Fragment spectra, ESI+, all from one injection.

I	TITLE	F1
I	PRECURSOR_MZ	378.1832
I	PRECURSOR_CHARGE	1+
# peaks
	[86.0969,999] (C5H12N+)
	[168.0807,78]
	[169.0884,137] (C12H11N+•)
	[170.0962,645] (C12H12N+)
	[171.1041,219] (C12H13N+•)
	[174.0911,212] (C11H12NO+)
	[186.0912,108] (C12H12NO+)
	[234.0578,125]
	[336.1734,286]
	[378.1845,103] (precursor)
ID: C19H28N3O3S+; most likely C19H27N3O3S as [M+H]+. No structure assigned. Likely class: Naphthalenes. (p = 0.99). Eluted at 15.1 min.
Candidates for C19H27N3O3S [M+H]+, with the chance of each: CC(=O)NCCCCCNS(=O)(=O)c1cccc2c(N(C)C)cccc12 (in silico): 0.22; not listed: 0.78

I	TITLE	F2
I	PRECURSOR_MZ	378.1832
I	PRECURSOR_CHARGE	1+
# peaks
	[86.0969,999] (C5H12N+)
	[168.0805,61]
	[169.0884,111] (C12H11N+•)
	[170.0962,663] (C12H12N+)
	[171.1040,184] (C12H13N+•)
	[174.0911,221] (C11H12NO+)
	[186.0911,100] (C12H12NO+)
	[234.0580,128] (C12H12NO2S+)
	[336.1736,282] (C17H26N3O2S+ (C2H2O lost))
	[378.1841,107] (precursor)
ID: C19H28N3O3S+; most likely C19H27N3O3S as [M+H]+. No structure assigned. Likely class: Naphthalenes. (p = 0.97). Eluted at 14.9 min.
Candidates for C19H27N3O3S [M+H]+, with the chance of each: CC(=O)NCCCCCNS(=O)(=O)c1cccc2c(N(C)C)cccc12 (in silico): 0.21; not listed: 0.79

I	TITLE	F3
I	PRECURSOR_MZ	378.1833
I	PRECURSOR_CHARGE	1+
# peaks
	[86.0968,999] (C5H12N+)
	[168.0806,80]
	[169.0884,140] (C12H11N+•)
	[170.0962,719] (C12H12N+)
	[171.1040,217] (C12H13N+•)
	[174.0910,258] (C11H12NO+)
	[186.0911,131] (C12H12NO+)
	[234.0580,143] (C12H12NO2S+)
	[336.1735,278]
	[378.1840,86] (precursor)
ID: C19H28N3O3S+; most likely C19H27N3O3S as [M+H]+. No structure assigned. (p = 0.97). Eluted at 14.6 min.
Candidates for C19H27N3O3S [M+H]+, with the chance of each: CC(=O)NCCCCCNS(=O)(=O)c1cccc2c(N(C)C)cccc12 (in silico): 0.21; not listed: 0.79

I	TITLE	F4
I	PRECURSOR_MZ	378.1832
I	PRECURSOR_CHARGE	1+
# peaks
	[86.0969,999] (C5H12N+)
	[168.0806,66]
	[169.0885,118] (C12H11N+•)
	[170.0962,646] (C12H12N+)
	[171.1040,204] (C12H13N+•)
	[174.0912,211] (C11H12NO+)
	[186.0911,104] (C12H12NO+)
	[234.0580,138] (C12H12NO2S+)
	[336.1736,260] (C17H26N3O2S+ (C2H2O lost))
	[378.1841,97] (precursor)
ID: C19H28N3O3S+; most likely C19H27N3O3S as [M+H]+. No structure assigned. Likely class: Naphthalenes. (p = 0.97). Eluted at 15.0 min.
Candidates for C19H27N3O3S [M+H]+, with the chance of each: CC(=O)NCCCCCNS(=O)(=O)c1cccc2c(N(C)C)cccc12 (in silico): 0.21; not listed: 0.79

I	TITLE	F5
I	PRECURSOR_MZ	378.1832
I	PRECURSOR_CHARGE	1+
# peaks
	[86.0969,999] (C5H12N+)
	[169.0885,92]
	[170.0962,632] (C12H12N+)
	[171.1040,189] (C12H13N+•)
	[174.0911,230] (C11H12NO+)
	[186.0912,89] (C12H12NO+)
	[202.0859,56] (C12H12NO2+)
	[234.0580,133] (C12H12NO2S+)
	[336.1736,302] (C17H26N3O2S+ (C2H2O lost))
	[378.1843,117] (precursor)
ID: C19H28N3O3S+; most likely C19H27N3O3S as [M+H]+. No structure assigned. Likely class: Naphthalenes. (p = 0.98). Eluted at 14.9 min.
Candidates for C19H27N3O3S [M+H]+, with the chance of each: CC(=O)NCCCCCNS(=O)(=O)c1cccc2c(N(C)C)cccc12 (in silico): 0.21; not listed: 0.79

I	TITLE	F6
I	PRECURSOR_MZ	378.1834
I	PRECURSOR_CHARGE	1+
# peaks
	[86.0968,999] (C5H12N+)
	[168.0806,156]
	[169.0883,264] (C12H11N+•)
	[170.0960,369] (C12H12N+)
	[171.1039,300] (C12H13N+•)
	[174.0910,246] (C11H12NO+)
	[186.0911,189] (C12H12NO+)
	[234.0578,114] (C12H12NO2S+)
	[336.1734,304]
	[378.1840,168] (precursor)
ID: C19H28N3O3S+; most likely C19H27N3O3S as [M+H]+. No structure assigned. Likely class: Naphthalenes. (p = 0.99). Eluted at 14.7 min.
Candidates for C19H27N3O3S [M+H]+, with the chance of each: CC(=O)NCCCCCNS(=O)(=O)c1cccc2c(N(C)C)cccc12 (in silico): 0.22; not listed: 0.78

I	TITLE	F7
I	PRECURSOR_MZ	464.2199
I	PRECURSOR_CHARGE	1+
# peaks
	[84.0812,137] (C5H10N+)
	[86.0969,124] (C5H12N+)
	[89.0601,179]
	[169.0884,106] (C12H11N+•)
	[170.0962,999] (C12H12N+)
	[174.0911,392] (C11H12NO+)
	[195.1491,176] (C11H19N2O+)
	[234.0578,413]
	[319.1471,551] (C17H23N2O2S+)
	[336.1732,155]
ID: C23H34N3O5S+; most likely C23H33N3O5S as [M+H]+. No structure assigned. Likely class: Naphthalenes. (p = 0.98). Eluted at 14.8 min.
Candidates for C23H33N3O5S [M+H]+, with the chance of each: CN(C)c1cccc2c(S(=O)(=O)NCCCCCNC(=O)CCCCC(=O)O)cccc12 (in silico): 0.15; not listed: 0.85

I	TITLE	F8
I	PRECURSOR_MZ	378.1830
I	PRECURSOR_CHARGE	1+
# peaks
	[86.0968,999] (C5H12N+)
	[169.0884,102] (C12H11N+•)
	[170.0962,688] (C12H12N+)
	[171.1040,193] (C12H13N+•)
	[174.0911,246] (C11H12NO+)
	[186.0912,99] (C12H12NO+)
	[202.0860,62] (C12H12NO2+)
	[234.0579,131] (C12H12NO2S+)
	[336.1736,284] (C17H26N3O2S+ (C2H2O lost))
	[378.1841,101] (precursor)
ID: C19H28N3O3S+; most likely C19H27N3O3S as [M+H]+. No structure assigned. Likely class: Naphthalenes. (p = 0.97). Eluted at 14.8 min.
Candidates for C19H27N3O3S [M+H]+, with the chance of each: CC(=O)NCCCCCNS(=O)(=O)c1cccc2c(N(C)C)cccc12 (in silico): 0.21; not listed: 0.79

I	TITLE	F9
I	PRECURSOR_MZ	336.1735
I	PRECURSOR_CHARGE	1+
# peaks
	[84.0812,71] (C5H10N+)
	[86.0969,173] (C5H12N+ (*CCCCCN))
	[170.0962,999] (C12H12N+ (*c1cccc2c(N(C)C)cccc12))
	[171.1010,94]
	[174.0912,348] (C11H12NO+)
	[186.0912,80] (C12H12NO+)
	[202.0861,76]
	[234.0580,201] (C12H12NO2S+ (*S(=O)(=O)c1cccc2c(N(C)C)cccc12))
	[319.1468,70]
	[336.1737,288] (precursor)
ID: Level 2: Dansylcadaverine | C17H25N3O2S | [M+H]+ | S(=O)(=O)(NCCCCCN)c1cccc2c(N(C)C)cccc12. Compound class: Benzenoids > Naphthalenes. May be an in-source fragment of F6. Eluted at 14.7 min.

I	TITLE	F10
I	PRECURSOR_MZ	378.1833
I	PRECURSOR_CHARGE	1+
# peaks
	[86.0968,999] (C5H12N+)
	[169.0884,102] (C12H11N+•)
	[170.0962,700] (C12H12N+)
	[171.1039,197] (C12H13N+•)
	[174.0910,244] (C11H12NO+)
	[186.0911,105] (C12H12NO+)
	[202.0859,63] (C12H12NO2+)
	[234.0579,140] (C12H12NO2S+)
	[336.1735,298]
	[378.1840,104] (precursor)
ID: C19H28N3O3S+; most likely C19H27N3O3S as [M+H]+. No structure assigned. Likely class: Naphthalenes. (p = 0.97). Eluted at 14.8 min.
Candidates for C19H27N3O3S [M+H]+, with the chance of each: CC(=O)NCCCCCNS(=O)(=O)c1cccc2c(N(C)C)cccc12 (in silico): 0.21; not listed: 0.79

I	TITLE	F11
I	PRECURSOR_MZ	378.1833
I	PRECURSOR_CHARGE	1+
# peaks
	[86.0969,999] (C5H12N+)
	[168.0806,67]
	[169.0883,119] (C12H11N+•)
	[170.0962,676] (C12H12N+)
	[171.1040,205] (C12H13N+•)
	[174.0911,228] (C11H12NO+)
	[186.0912,103] (C12H12NO+)
	[234.0580,134] (C12H12NO2S+)
	[336.1735,277]
	[378.1839,105] (precursor)
ID: C19H28N3O3S+; most likely C19H27N3O3S as [M+H]+. No structure assigned. Likely class: Naphthalenes. (p = 0.97). Eluted at 14.9 min.
Candidates for C19H27N3O3S [M+H]+, with the chance of each: CC(=O)NCCCCCNS(=O)(=O)c1cccc2c(N(C)C)cccc12 (in silico): 0.21; not listed: 0.79

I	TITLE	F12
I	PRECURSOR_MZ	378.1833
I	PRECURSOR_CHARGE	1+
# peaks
	[86.0969,999] (C5H12N+)
	[168.0806,75]
	[169.0885,124] (C12H11N+•)
	[170.0962,679] (C12H12N+)
	[171.1040,224] (C12H13N+•)
	[174.0912,217] (C11H12NO+)
	[186.0912,116] (C12H12NO+)
	[234.0580,133] (C12H12NO2S+)
	[336.1736,291] (C17H26N3O2S+ (C2H2O lost))
	[378.1841,111] (precursor)
ID: C19H28N3O3S+; most likely C19H27N3O3S as [M+H]+. No structure assigned. Likely class: Naphthalenes. (p = 0.99). Eluted at 15.0 min.
Candidates for C19H27N3O3S [M+H]+, with the chance of each: CC(=O)NCCCCCNS(=O)(=O)c1cccc2c(N(C)C)cccc12 (in silico): 0.22; not listed: 0.78

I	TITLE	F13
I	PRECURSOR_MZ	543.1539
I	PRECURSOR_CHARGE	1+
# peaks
	[86.0969,217] (C5H12N+)
	[168.0807,207]
	[169.0884,959]
	[171.1040,357] (C7H12FN4+)
	[172.0755,289]
	[186.0913,261] (C12H12NO+)
	[201.0782,277]
	[303.0948,289]
	[335.0666,999]
	[336.0726,197]
ID: Formula only (level 4): C23H23FN8O5S, [M+H]+. Eluted at 15.1 min.

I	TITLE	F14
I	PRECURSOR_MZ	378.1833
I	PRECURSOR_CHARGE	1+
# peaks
	[86.0969,999] (C5H12N+)
	[168.0806,77]
	[169.0885,132] (C12H11N+•)
	[170.0962,699] (C12H12N+)
	[171.1040,219] (C12H13N+•)
	[174.0911,249] (C11H12NO+)
	[186.0911,129] (C12H12NO+)
	[234.0580,144] (C12H12NO2S+)
	[336.1736,291] (C17H26N3O2S+ (C2H2O lost))
	[378.1841,97] (precursor)
ID: C19H28N3O3S+; most likely C19H27N3O3S as [M+H]+. No structure assigned. Likely class: Naphthalenes. (p = 0.97). Eluted at 14.7 min.
Candidates for C19H27N3O3S [M+H]+, with the chance of each: CC(=O)NCCCCCNS(=O)(=O)c1cccc2c(N(C)C)cccc12 (in silico): 0.21; not listed: 0.79

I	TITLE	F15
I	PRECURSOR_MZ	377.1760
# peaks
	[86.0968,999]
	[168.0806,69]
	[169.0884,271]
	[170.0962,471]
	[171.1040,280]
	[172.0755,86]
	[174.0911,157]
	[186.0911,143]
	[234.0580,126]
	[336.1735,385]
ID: No annotation. Eluted at 14.8 min.

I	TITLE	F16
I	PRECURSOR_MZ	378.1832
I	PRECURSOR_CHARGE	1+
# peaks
	[86.0969,999] (C5H12N+)
	[168.0806,63]
	[169.0884,131] (C12H11N+•)
	[170.0962,660] (C12H12N+)
	[171.1040,222] (C12H13N+•)
	[174.0911,226] (C11H12NO+)
	[186.0912,127] (C12H12NO+)
	[234.0580,135] (C12H12NO2S+)
	[336.1736,298] (C17H26N3O2S+ (C2H2O lost))
	[378.1841,122] (precursor)
ID: C19H28N3O3S+; most likely C19H27N3O3S as [M+H]+. No structure assigned. Likely class: Naphthalenes. (p = 0.97). Eluted at 14.7 min.
Candidates for C19H27N3O3S [M+H]+, with the chance of each: CC(=O)NCCCCCNS(=O)(=O)c1cccc2c(N(C)C)cccc12 (in silico): 0.21; not listed: 0.79

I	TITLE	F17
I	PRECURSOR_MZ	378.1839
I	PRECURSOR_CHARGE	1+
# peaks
	[86.0968,999] (C5H12N+)
	[168.0805,62]
	[169.0884,122] (C12H11N+•)
	[170.0960,559] (C12H12N+)
	[171.1038,192] (C12H13N+•)
	[174.0909,192] (C11H12NO+)
	[186.0910,105] (C12H12NO+)
	[234.0578,102]
	[336.1732,210]
	[378.1838,83] (precursor)
ID: C19H28N3O3S+; most likely C19H27N3O3S as [M+H]+. No structure assigned. (p = 0.97). Eluted at 14.7 min.
Candidates for C19H27N3O3S [M+H]+, with the chance of each: CC(=O)NCCCCCNS(=O)(=O)c1cccc2c(N(C)C)cccc12 (in silico): 0.21; not listed: 0.79

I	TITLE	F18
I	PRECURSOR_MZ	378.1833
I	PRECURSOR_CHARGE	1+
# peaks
	[86.0969,999] (C5H12N+)
	[168.0807,71]
	[169.0884,143] (C12H11N+•)
	[170.0963,640] (C12H12N+)
	[171.1040,199] (C12H13N+•)
	[174.0912,223] (C11H12NO+)
	[186.0913,105] (C12H12NO+)
	[234.0581,140] (C12H12NO2S+)
	[336.1736,263] (C17H26N3O2S+ (C2H2O lost))
	[378.1840,114] (precursor)
ID: C19H28N3O3S+; most likely C19H27N3O3S as [M+H]+. No structure assigned. Likely class: Naphthalenes. (p = 0.97). Eluted at 15.1 min.
Candidates for C19H27N3O3S [M+H]+, with the chance of each: CC(=O)NCCCCCNS(=O)(=O)c1cccc2c(N(C)C)cccc12 (in silico): 0.21; not listed: 0.79

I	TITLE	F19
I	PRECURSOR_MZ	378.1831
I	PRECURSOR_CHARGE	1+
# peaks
	[86.0969,999] (C5H12N+)
	[168.0805,70]
	[169.0885,137] (C12H11N+•)
	[170.0963,630] (C12H12N+)
	[171.1040,217] (C12H13N+•)
	[174.0912,214] (C11H12NO+)
	[186.0912,110] (C12H12NO+)
	[234.0580,128] (C12H12NO2S+)
	[336.1736,283] (C17H26N3O2S+ (C2H2O lost))
	[378.1841,110] (precursor)
ID: C19H28N3O3S+; most likely C19H27N3O3S as [M+H]+. No structure assigned. (p = 0.99). Eluted at 15.0 min.
Candidates for C19H27N3O3S [M+H]+, with the chance of each: CC(=O)NCCCCCNS(=O)(=O)c1cccc2c(N(C)C)cccc12 (in silico): 0.22; not listed: 0.78

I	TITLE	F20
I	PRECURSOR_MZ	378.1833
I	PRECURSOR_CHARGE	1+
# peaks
	[86.0969,999] (C5H12N+)
	[168.0807,177]
	[169.0884,276] (C12H11N+•)
	[170.0962,644] (C12H12N+)
	[171.1039,295] (C12H13N+•)
	[174.0911,220] (C11H12NO+)
	[186.0916,160] (C12H12NO+)
	[234.0587,125] (C12H12NO2S+)
	[336.1731,316]
	[378.1842,90] (precursor)
ID: C19H28N3O3S+; most likely C19H27N3O3S as [M+H]+. No structure assigned. Likely class: Naphthalenes. (p = 0.99). Eluted at 14.7 min.
Candidates for C19H27N3O3S [M+H]+, with the chance of each: CC(=O)NCCCCCNS(=O)(=O)c1cccc2c(N(C)C)cccc12 (in silico): 0.22; not listed: 0.78

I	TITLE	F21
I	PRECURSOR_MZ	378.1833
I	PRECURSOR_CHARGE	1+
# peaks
	[86.0969,999] (C5H12N+)
	[168.0806,86]
	[169.0885,143] (C12H11N+•)
	[170.0963,658] (C12H12N+)
	[171.1040,227] (C12H13N+•)
	[174.0911,243] (C11H12NO+)
	[186.0912,129] (C12H12NO+)
	[234.0580,134] (C12H12NO2S+)
	[336.1737,297] (C17H26N3O2S+ (C2H2O lost))
	[378.1844,112] (precursor)
ID: C19H28N3O3S+; most likely C19H27N3O3S as [M+H]+. No structure assigned. Likely class: Naphthalenes. (p = 0.97). Eluted at 15.0 min.
Candidates for C19H27N3O3S [M+H]+, with the chance of each: CC(=O)NCCCCCNS(=O)(=O)c1cccc2c(N(C)C)cccc12 (in silico): 0.21; not listed: 0.79

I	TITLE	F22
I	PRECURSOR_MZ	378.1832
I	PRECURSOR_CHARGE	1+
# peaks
	[86.0968,999] (C5H12N+)
	[168.0806,71]
	[169.0884,130] (C12H11N+•)
	[170.0962,679] (C12H12N+)
	[171.1039,207] (C12H13N+•)
	[174.0911,238] (C11H12NO+)
	[186.0911,110] (C12H12NO+)
	[234.0579,137] (C12H12NO2S+)
	[336.1736,268]
	[378.1841,90] (precursor)
ID: C19H28N3O3S+; most likely C19H27N3O3S as [M+H]+. No structure assigned. (p = 0.97). Eluted at 14.7 min.
Candidates for C19H27N3O3S [M+H]+, with the chance of each: CC(=O)NCCCCCNS(=O)(=O)c1cccc2c(N(C)C)cccc12 (in silico): 0.21; not listed: 0.79

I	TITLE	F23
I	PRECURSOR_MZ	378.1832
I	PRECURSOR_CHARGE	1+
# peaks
	[86.0968,999] (C5H12N+)
	[168.0806,66]
	[169.0884,116] (C12H11N+•)
	[170.0962,658] (C12H12N+)
	[171.1040,185] (C12H13N+•)
	[174.0911,221] (C11H12NO+)
	[186.0911,105] (C12H12NO+)
	[234.0579,128] (C12H12NO2S+)
	[336.1736,278] (C17H26N3O2S+ (C2H2O lost))
	[378.1840,91] (precursor)
ID: C19H28N3O3S+; most likely C19H27N3O3S as [M+H]+. No structure assigned. Likely class: Naphthalenes. (p = 0.97). Eluted at 14.8 min.
Candidates for C19H27N3O3S [M+H]+, with the chance of each: CC(=O)NCCCCCNS(=O)(=O)c1cccc2c(N(C)C)cccc12 (in silico): 0.21; not listed: 0.79

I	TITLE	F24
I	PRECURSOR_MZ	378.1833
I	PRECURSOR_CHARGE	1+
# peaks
	[86.0969,999] (C5H12N+)
	[168.0805,59]
	[169.0884,102] (C12H11N+•)
	[170.0962,653] (C12H12N+)
	[171.1040,197] (C12H13N+•)
	[174.0911,219] (C11H12NO+)
	[186.0912,105] (C12H12NO+)
	[234.0580,123] (C12H12NO2S+)
	[336.1736,264] (C17H26N3O2S+ (C2H2O lost))
	[378.1840,102] (precursor)
ID: C19H28N3O3S+; most likely C19H27N3O3S as [M+H]+. No structure assigned. Likely class: Naphthalenes. (p = 0.98). Eluted at 15.0 min.
Candidates for C19H27N3O3S [M+H]+, with the chance of each: CC(=O)NCCCCCNS(=O)(=O)c1cccc2c(N(C)C)cccc12 (in silico): 0.21; not listed: 0.79

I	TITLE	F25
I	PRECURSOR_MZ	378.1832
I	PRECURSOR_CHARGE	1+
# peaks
	[86.0968,999] (C5H12N+)
	[168.0806,84]
	[169.0884,140] (C12H11N+•)
	[170.0962,695] (C12H12N+)
	[171.1040,224] (C12H13N+•)
	[174.0910,251] (C11H12NO+)
	[186.0911,129] (C12H12NO+)
	[234.0580,148] (C12H12NO2S+)
	[336.1736,275]
	[378.1840,88] (precursor)
ID: C19H28N3O3S+; most likely C19H27N3O3S as [M+H]+. No structure assigned. (p = 0.97). Eluted at 14.6 min.
Candidates for C19H27N3O3S [M+H]+, with the chance of each: CC(=O)NCCCCCNS(=O)(=O)c1cccc2c(N(C)C)cccc12 (in silico): 0.21; not listed: 0.79

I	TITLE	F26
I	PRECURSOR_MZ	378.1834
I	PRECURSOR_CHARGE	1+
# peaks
	[86.0969,999] (C5H12N+)
	[168.0806,128]
	[169.0884,258] (C12H11N+•)
	[170.0962,579] (C12H12N+)
	[171.1040,288] (C12H13N+•)
	[174.0911,184] (C11H12NO+)
	[186.0912,154] (C12H12NO+)
	[234.0579,124] (C12H12NO2S+)
	[336.1738,285] (C17H26N3O2S+ (C2H2O lost))
	[378.1840,131] (precursor)
ID: C19H28N3O3S+; most likely C19H27N3O3S as [M+H]+. No structure assigned. Likely class: Naphthalenes. (p = 0.99). Eluted at 14.7 min.
Candidates for C19H27N3O3S [M+H]+, with the chance of each: CC(=O)NCCCCCNS(=O)(=O)c1cccc2c(N(C)C)cccc12 (in silico): 0.22; not listed: 0.78

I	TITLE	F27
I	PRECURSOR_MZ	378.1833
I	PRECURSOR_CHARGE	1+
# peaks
	[86.0969,999] (C5H12N+)
	[168.0806,61]
	[169.0884,101] (C12H11N+•)
	[170.0962,638] (C12H12N+)
	[171.1040,185] (C12H13N+•)
	[174.0911,232] (C11H12NO+)
	[186.0911,97] (C12H12NO+)
	[234.0579,130] (C12H12NO2S+)
	[336.1736,267]
	[378.1842,95] (precursor)
ID: C19H28N3O3S+; most likely C19H27N3O3S as [M+H]+. No structure assigned. (p = 0.98). Eluted at 14.8 min.
Candidates for C19H27N3O3S [M+H]+, with the chance of each: CC(=O)NCCCCCNS(=O)(=O)c1cccc2c(N(C)C)cccc12 (in silico): 0.21; not listed: 0.79

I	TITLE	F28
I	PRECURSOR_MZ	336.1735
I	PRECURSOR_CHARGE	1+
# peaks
	[84.0812,164] (C5H10N+)
	[86.0968,367] (C5H12N+ (*CCCCCN))
	[170.0962,923] (C12H12N+ (*c1cccc2c(N(C)C)cccc12))
	[171.1031,135]
	[174.0910,999] (C11H12NO+)
	[186.0910,160] (C12H12NO+)
	[202.0859,229] (C12H12NO2+)
	[234.0578,384] (C12H12NO2S+ (*S(=O)(=O)c1cccc2c(N(C)C)cccc12))
	[319.1469,153]
	[336.1735,653] (precursor)
ID: Best structure, with high confidence: Dansylcadaverine, CN(C)c1cccc2c(S(=O)(=O)NCCCCCN)cccc12 (C17H25N3O2S, [M+H]+). Likely class: Naphthalenes. (p = 0.98). Eluted at 14.7 min.
Candidates for C17H25N3O2S [M+H]+, with the chance of each: Dansylcadaverine, CN(C)c1cccc2c(S(=O)(=O)NCCCCCN)cccc12: 0.98; not listed: 0.02

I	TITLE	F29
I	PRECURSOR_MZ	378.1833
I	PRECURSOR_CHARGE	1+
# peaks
	[86.0969,999] (C5H12N+)
	[168.0806,56]
	[169.0885,95]
	[170.0962,656] (C12H12N+)
	[171.1040,190] (C12H13N+•)
	[174.0911,230] (C11H12NO+)
	[186.0912,94] (C12H12NO+)
	[234.0580,131] (C12H12NO2S+)
	[336.1736,282] (C17H26N3O2S+ (C2H2O lost))
	[378.1840,96] (precursor)
ID: C19H28N3O3S+; most likely C19H27N3O3S as [M+H]+. No structure assigned. Likely class: Naphthalenes. (p = 0.98). Eluted at 14.8 min.
Candidates for C19H27N3O3S [M+H]+, with the chance of each: CC(=O)NCCCCCNS(=O)(=O)c1cccc2c(N(C)C)cccc12 (in silico): 0.21; not listed: 0.79

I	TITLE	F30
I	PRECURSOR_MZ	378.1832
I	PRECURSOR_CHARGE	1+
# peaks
	[86.0969,999] (C5H12N+)
	[168.0807,75]
	[169.0884,136] (C12H11N+•)
	[170.0962,635] (C12H12N+)
	[171.1040,211] (C12H13N+•)
	[174.0911,230] (C11H12NO+)
	[186.0912,114] (C12H12NO+)
	[234.0579,126] (C12H12NO2S+)
	[336.1736,284] (C17H26N3O2S+ (C2H2O lost))
	[378.1840,107] (precursor)
ID: C19H28N3O3S+; most likely C19H27N3O3S as [M+H]+. No structure assigned. (p = 0.97). Eluted at 14.9 min.
Candidates for C19H27N3O3S [M+H]+, with the chance of each: CC(=O)NCCCCCNS(=O)(=O)c1cccc2c(N(C)C)cccc12 (in silico): 0.21; not listed: 0.79

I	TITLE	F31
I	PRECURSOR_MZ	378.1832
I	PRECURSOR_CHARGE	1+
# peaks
	[86.0969,999] (C5H12N+)
	[168.0806,60]
	[169.0884,108] (C12H11N+•)
	[170.0962,659] (C12H12N+)
	[171.1040,198] (C12H13N+•)
	[174.0911,233] (C11H12NO+)
	[186.0911,103] (C12H12NO+)
	[234.0580,140] (C12H12NO2S+)
	[336.1735,291]
	[378.1841,105] (precursor)
ID: C19H28N3O3S+; most likely C19H27N3O3S as [M+H]+. No structure assigned. (p = 0.98). Eluted at 14.8 min.
Candidates for C19H27N3O3S [M+H]+, with the chance of each: CC(=O)NCCCCCNS(=O)(=O)c1cccc2c(N(C)C)cccc12 (in silico): 0.21; not listed: 0.79

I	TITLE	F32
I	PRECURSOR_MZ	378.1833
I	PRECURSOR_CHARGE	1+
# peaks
	[86.0969,999] (C5H12N+)
	[169.0885,96]
	[170.0963,659] (C12H12N+)
	[171.1040,181] (C12H13N+•)
	[174.0912,245] (C11H12NO+)
	[186.0913,96] (C12H12NO+)
	[202.0858,59] (C12H12NO2+)
	[234.0580,126] (C12H12NO2S+)
	[336.1736,289] (C17H26N3O2S+ (C2H2O lost))
	[378.1841,107] (precursor)
ID: C19H28N3O3S+; most likely C19H27N3O3S as [M+H]+. No structure assigned. Likely class: Naphthalenes. (p = 0.98). Eluted at 15.1 min.
Candidates for C19H27N3O3S [M+H]+, with the chance of each: CC(=O)NCCCCCNS(=O)(=O)c1cccc2c(N(C)C)cccc12 (in silico): 0.21; not listed: 0.79

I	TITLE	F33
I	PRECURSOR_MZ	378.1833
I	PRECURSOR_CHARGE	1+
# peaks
	[86.0969,999] (C5H12N+)
	[168.0807,59]
	[169.0884,98]
	[170.0962,655] (C12H12N+)
	[171.1040,177] (C12H13N+•)
	[174.0911,235] (C11H12NO+)
	[186.0912,98] (C12H12NO+)
	[234.0579,124] (C12H12NO2S+)
	[336.1735,295]
	[378.1838,114] (precursor)
ID: C19H28N3O3S+; most likely C19H27N3O3S as [M+H]+. No structure assigned. Likely class: Naphthalenes. (p = 0.98). Eluted at 15.1 min.
Candidates for C19H27N3O3S [M+H]+, with the chance of each: CC(=O)NCCCCCNS(=O)(=O)c1cccc2c(N(C)C)cccc12 (in silico): 0.21; not listed: 0.79

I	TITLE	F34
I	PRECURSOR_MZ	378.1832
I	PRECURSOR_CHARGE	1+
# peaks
	[86.0969,999] (C5H12N+)
	[168.0806,84]
	[169.0885,133] (C12H11N+•)
	[170.0962,680] (C12H12N+)
	[171.1040,203] (C12H13N+•)
	[174.0911,241] (C11H12NO+)
	[186.0912,124] (C12H12NO+)
	[234.0580,139] (C12H12NO2S+)
	[336.1736,276] (C17H26N3O2S+ (C2H2O lost))
	[378.1839,86] (precursor)
ID: C19H28N3O3S+; most likely C19H27N3O3S as [M+H]+. No structure assigned. Likely class: Naphthalenes. (p = 0.97). Eluted at 14.6 min.
Candidates for C19H27N3O3S [M+H]+, with the chance of each: CC(=O)NCCCCCNS(=O)(=O)c1cccc2c(N(C)C)cccc12 (in silico): 0.21; not listed: 0.79

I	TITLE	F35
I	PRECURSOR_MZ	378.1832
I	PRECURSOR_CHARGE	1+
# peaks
	[86.0969,999] (C5H12N+)
	[168.0806,60]
	[169.0884,101] (C12H11N+•)
	[170.0962,653] (C12H12N+)
	[171.1040,190] (C12H13N+•)
	[174.0911,221] (C11H12NO+)
	[186.0912,105] (C12H12NO+)
	[234.0579,125] (C12H12NO2S+)
	[336.1736,283] (C17H26N3O2S+ (C2H2O lost))
	[378.1841,102] (precursor)
ID: C19H28N3O3S+; most likely C19H27N3O3S as [M+H]+. No structure assigned. Likely class: Naphthalenes. (p = 0.98). Eluted at 14.9 min.
Candidates for C19H27N3O3S [M+H]+, with the chance of each: CC(=O)NCCCCCNS(=O)(=O)c1cccc2c(N(C)C)cccc12 (in silico): 0.21; not listed: 0.79

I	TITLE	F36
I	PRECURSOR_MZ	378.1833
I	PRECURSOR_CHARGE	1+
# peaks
	[86.0968,999] (C5H12N+)
	[168.0806,60]
	[169.0885,102] (C12H11N+•)
	[170.0962,691] (C12H12N+)
	[171.1040,190] (C12H13N+•)
	[174.0911,245] (C11H12NO+)
	[186.0912,95] (C12H12NO+)
	[234.0580,132] (C12H12NO2S+)
	[336.1735,275]
	[378.1841,91] (precursor)
ID: C19H28N3O3S+; most likely C19H27N3O3S as [M+H]+. No structure assigned. Likely class: Naphthalenes. (p = 0.98). Eluted at 14.8 min.
Candidates for C19H27N3O3S [M+H]+, with the chance of each: CC(=O)NCCCCCNS(=O)(=O)c1cccc2c(N(C)C)cccc12 (in silico): 0.21; not listed: 0.79

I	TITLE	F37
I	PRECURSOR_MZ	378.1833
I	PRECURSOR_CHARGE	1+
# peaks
	[86.0969,999] (C5H12N+)
	[168.0806,62]
	[169.0884,112] (C12H11N+•)
	[170.0962,690] (C12H12N+)
	[171.1040,197] (C12H13N+•)
	[174.0911,248] (C11H12NO+)
	[186.0912,105] (C12H12NO+)
	[234.0580,144] (C12H12NO2S+)
	[336.1736,287] (C17H26N3O2S+ (C2H2O lost))
	[378.1842,97] (precursor)
ID: C19H28N3O3S+; most likely C19H27N3O3S as [M+H]+. No structure assigned. Likely class: Naphthalenes. (p = 0.97). Eluted at 14.8 min.
Candidates for C19H27N3O3S [M+H]+, with the chance of each: CC(=O)NCCCCCNS(=O)(=O)c1cccc2c(N(C)C)cccc12 (in silico): 0.21; not listed: 0.79

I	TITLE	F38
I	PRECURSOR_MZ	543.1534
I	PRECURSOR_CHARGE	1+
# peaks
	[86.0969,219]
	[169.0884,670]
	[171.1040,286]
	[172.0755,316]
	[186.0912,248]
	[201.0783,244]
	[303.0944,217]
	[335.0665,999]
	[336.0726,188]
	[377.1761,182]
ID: Unknown. Eluted at 14.8 min.

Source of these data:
Source given for the study: environmental samples
Method: carboxylic derivatization
Title: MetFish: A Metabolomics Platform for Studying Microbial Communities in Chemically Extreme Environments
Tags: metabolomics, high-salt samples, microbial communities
